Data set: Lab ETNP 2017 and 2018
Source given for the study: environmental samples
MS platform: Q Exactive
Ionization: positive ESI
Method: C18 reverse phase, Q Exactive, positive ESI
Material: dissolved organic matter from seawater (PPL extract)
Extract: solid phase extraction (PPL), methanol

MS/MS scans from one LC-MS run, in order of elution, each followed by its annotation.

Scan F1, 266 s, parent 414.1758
**above 50% of base peak** 397.1508 [C19H25O9+ (loss of NH3)]; 379.1387 [C19H23O8+ (loss of H2O + NH3)]; 361.1283 [C19H21O7+ (loss of 2 H2O + NH3)]; 333.1333 [C18H21O6+ (loss of CH7NO3)]
**15-50%** 414.1770 [C19H28NO9+ precursor]; 379.1770; 379.1004; 365.1236 [C18H21O8+ (loss of CH7NO)]; 361.1655; 351.1446 [C18H23O7+ (loss of CH5NO2)]; 351.1072 [C17H19O8+ (loss of C2H9NO)]; 347.1124 [C18H19O7+ (loss of CH9NO2)]; 343.1177 [C19H19O6+ (loss of H9NO3)]; 337.1283 [C17H21O7+ (loss of C2H7NO2)]; 333.0966 [C17H17O7+ (loss of C2H11NO2)]; 319.1178 [C17H19O6+ (loss of C2H9NO3)]; 315.1221 [C18H19O5+ (loss of CH9NO4)]; 305.1379 [C17H21O5+]; 305.1013 [C16H17O6+]; 301.1064 [C17H17O5+]; 291.1226 [C16H19O5+]; 287.1278 [C17H19O4+]; 273.1120 [C16H17O4+]; 255.1017 [C16H15O3+]; 245.1177 [C15H17O3+]; 231.1016 [C14H15O3+]; 229.1221 [C15H17O2+]; 227.1072 [C15H15O2+]
Call: Likely formula C19H24O9 ([M+NH4]+, ion C19H28NO9+). Estimated probability 0.98.

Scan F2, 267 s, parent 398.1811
**above 50% of base peak** 381.1560 [C19H25O8+ (loss of NH3)]; 363.1446 [C19H23O7+ (loss of H2O + NH3)]; 363.1067; 345.1338 [C19H21O6+ (loss of 2 H2O + NH3)]; 317.1384 [C18H21O5+ (loss of CH7NO3)]
**15-50%** 398.1865; 381.1171; 380.1279; 366.1158; 345.0964; 335.1496 [C18H23O6+ (loss of CH5NO2)]; 335.1127 [C17H19O7+ (loss of C2H9NO)]; 334.1310; 327.1228 [C19H19O5+ (loss of H9NO3)]; 317.1019 [C17H17O6+ (loss of C2H11NO2)]; 303.1228 [C17H19O5+ (loss of C2H9NO3)]; 303.0863 [C16H15O6+ (loss of C3H13NO2)]; 299.1276 [C18H19O4+ (loss of CH9NO4)]; 289.1427 [C17H21O4+]; 289.1096; 285.1117 [C17H17O4+]; 271.1329 [C17H19O3+]; 257.1176 [C16H17O3+]; 255.1374 [C17H19O2+]; 243.1013; 229.1222 [C15H17O2+]; 215.1069 [C14H15O2+]; 213.0916 [C14H13O2+]
Call: Likely formula C19H24O8 ([M+NH4]+, ion C19H28NO8+). Estimated probability 0.97.

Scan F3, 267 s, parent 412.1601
**above 50% of base peak** 395.1281; 377.1609; 377.1227 [C19H21O8+ (loss of H2O + NH3)]; 359.1496; 349.1287 [C18H21O7+ (loss of CH5NO2)]; 331.1175 [C18H19O6+ (loss of CH7NO3)]
**15-50%** 395.1729; 394.1471; 380.1325 [C18H22NO8+ (loss of CH4O)]; 363.1052; 359.1121 [C19H19O7+ (loss of 2 H2O + NH3)]; 345.0977 [C18H17O7+ (loss of CH9NO2)]; 341.1388; 331.1542; 317.1393 [C18H21O5+ (loss of CH5NO4)]; 317.1021 [C17H17O6+ (loss of C2H9NO3)]; 313.1432; 313.1067 [C18H17O5+ (loss of CH9NO4)]; 303.1225 [C17H19O5+]; 299.1271 [C18H19O4+]; 299.0904 [C17H15O5+]; 289.1072 [C16H17O5+]; 285.1488 [C18H21O3+]; 285.1120 [C17H17O4+]; 271.1311; 271.0973 [C16H15O4+]; 257.1164 [C16H17O3+]; 227.1070 [C15H15O2+]
Call: Composition C19H26NO9+; not identified further. Estimated probability 0.95.

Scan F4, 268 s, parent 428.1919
**above 50% of base peak** 393.1555 [C20H25O8+ (loss of H2O + NH3)]; 393.1170; 375.1441 [C20H23O7+ (loss of 2 H2O + NH3)]; 365.1204; 347.1499 [C19H23O6+ (loss of CH7NO3)]; 347.1123 [C18H19O7+ (loss of C2H11NO2)]; 329.1382 [C19H21O5+ (loss of CH9NO4)]; 315.1223 [C18H19O5+]
**15-50%** 411.1759; 411.1277; 379.0975; 375.1058; 365.1644; 361.1301 [C19H21O7+ (loss of CH9NO2)]; 361.0893; 357.1338 [C20H21O6+ (loss of H9NO3)]; 333.1336 [C18H21O6+ (loss of C2H9NO3)]; 333.0962 [C17H17O7+ (loss of C3H13NO2)]; 319.1171 [C17H19O6+]; 301.1434 [C18H21O4+]; 301.1068 [C17H17O5+]; 287.1274 [C17H19O4+]; 273.1122; 269.1169 [C17H17O3+]; 259.0966; 243.1015; 227.1072 [C15H15O2+]; 215.1071 [C14H15O2+]
Call: Likely formula C20H26O9 ([M+NH4]+, ion C20H30NO9+). Estimated probability 0.99.

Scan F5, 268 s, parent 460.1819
**above 50% of base peak** 425.1437 [C20H25O10+ (loss of H2O + NH3)]; 407.1293; 393.1177 [C19H21O9+ (loss of CH9NO2)]; 379.1397 [C19H23O8+ (loss of CH7NO3)]; 365.1230 [C18H21O8+ (loss of C2H9NO3)]; 347.1125 [C18H19O7+]
**15-50%** 407.1727; 397.1533; 397.1027; 389.1190; 379.0933; 375.1048; 361.1286 [C19H21O7+ (loss of CH9NO4)]; 351.1060 [C17H19O8+]; 333.1339 [C18H21O6+]; 333.0966 [C17H17O7+]; 329.1020 [C18H17O6+]; 319.1179 [C17H19O6+]; 305.1023; 301.1069 [C17H17O5+]; 287.1278 [C17H19O4+]; 287.0914; 277.1076 [C15H17O5+]; 273.1121; 259.0966; 231.1017 [C14H15O3+]; 215.1074 [C14H15O2+]; 189.0911 [C12H13O2+]
Call: Likely formula C20H26O11 ([M+NH4]+, ion C20H30NO11+). Estimated probability 0.94.

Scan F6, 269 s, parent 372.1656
**above 50% of base peak** 355.1392 [C17H23O8+ (loss of NH3)]; 337.1282 [C17H21O7+ (loss of H2O + NH3)]; 319.1176 [C17H19O6+ (loss of 2 H2O + NH3)]; 291.1227 [C16H19O5+ (loss of CH7NO3)]
**15-50%** 337.1649; 337.0913; 323.1128 [C16H19O7+ (loss of CH7NO)]; 319.1537; 309.1330 [C16H21O6+ (loss of CH5NO2)]; 309.0965 [C15H17O7+ (loss of C2H9NO)]; 305.1020 [C16H17O6+ (loss of CH9NO2)]; 295.1173 [C15H19O6+ (loss of C2H7NO2)]; 277.1072 [C15H17O5+ (loss of C2H9NO3)]; 273.1124 [C16H17O4+ (loss of CH9NO4)]; 263.1280 [C15H19O4+]; 259.0968 [C15H15O4+]; 245.1175 [C15H17O3+]; 231.1020 [C14H15O3+]; 217.1223 [C14H17O2+]; 203.1071 [C13H15O2+]; 189.0910 [C12H13O2+]; 187.1121 [C13H15O+]
**below 15%** 355.1014; 301.1072 [C17H17O5+ (loss of H9NO3)]; 291.1580; 263.0919 [C14H15O5+]; 249.1123 [C14H17O4+]; 217.0868
Call: Likely formula C17H22O8 ([M+NH4]+, ion C17H26NO8+). Estimated probability 0.98.

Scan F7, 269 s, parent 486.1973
**above 50% of base peak** 451.1680; 211.1524; 210.1491 [C12H20NO2+]; 114.0914
**15-50%** 469.3122; 451.1163; 433.1509 [C22H25O9+ (loss of 2 H2O + NH3)]; 405.1596; 405.1154; 391.1442; 391.1009 [C19H19O9+ (loss of C3H13NO2)]; 387.1440 [C21H23O7+ (loss of CH9NO4)]; 377.1245 [C19H21O8+]; 373.1300 [C20H21O7+]; 359.1132 [C19H19O7+]; 355.2450; 355.1183 [C20H19O6+]; 345.1332 [C19H21O6+]; 338.2151; 327.1231 [C19H19O5+]; 299.1278; 285.1128; 271.0967; 255.1013 [C16H15O3+]; 182.1542 [C11H20NO+]; 128.0704; 115.0947; 100.1121
Call: Composition C22H32NO11+; not identified further. Estimated probability 0.91.

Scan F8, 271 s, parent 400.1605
**above 50% of base peak** 383.1332 [C18H23O9+ (loss of NH3)]; 365.1606; 365.1231 [C18H21O8+ (loss of H2O + NH3)]; 347.1500; 337.1279 [C17H21O7+ (loss of CH5NO2)]; 319.1176 [C17H19O6+ (loss of CH7NO3)]
**15-50%** 383.1721; 351.1080 [C17H19O8+ (loss of CH7NO)]; 347.1123 [C18H19O7+ (loss of 2 H2O + NH3)]; 333.0970 [C17H17O7+ (loss of CH9NO2)]; 329.1386; 323.1127 [C16H19O7+ (loss of C2H7NO2)]; 319.1544; 305.1379 [C17H21O5+ (loss of CH5NO4)]; 305.1017 [C16H17O6+ (loss of C2H9NO3)]; 301.1433; 301.1069 [C17H17O5+ (loss of CH9NO4)]; 291.1222 [C16H19O5+]; 287.1273 [C17H19O4+]; 287.0914 [C16H15O5+]; 277.1071 [C15H17O5+]; 275.1277 [C16H19O4+]; 273.1121 [C16H17O4+]; 259.1321 [C16H19O3+]; 259.0969 [C15H15O4+]; 231.1017 [C14H15O3+]; 217.0864 [C13H13O3+]; 201.0912 [C13H13O2+]
Call: Likely formula C18H22O9 ([M+NH4]+, ion C18H26NO9+). Estimated probability 0.99.
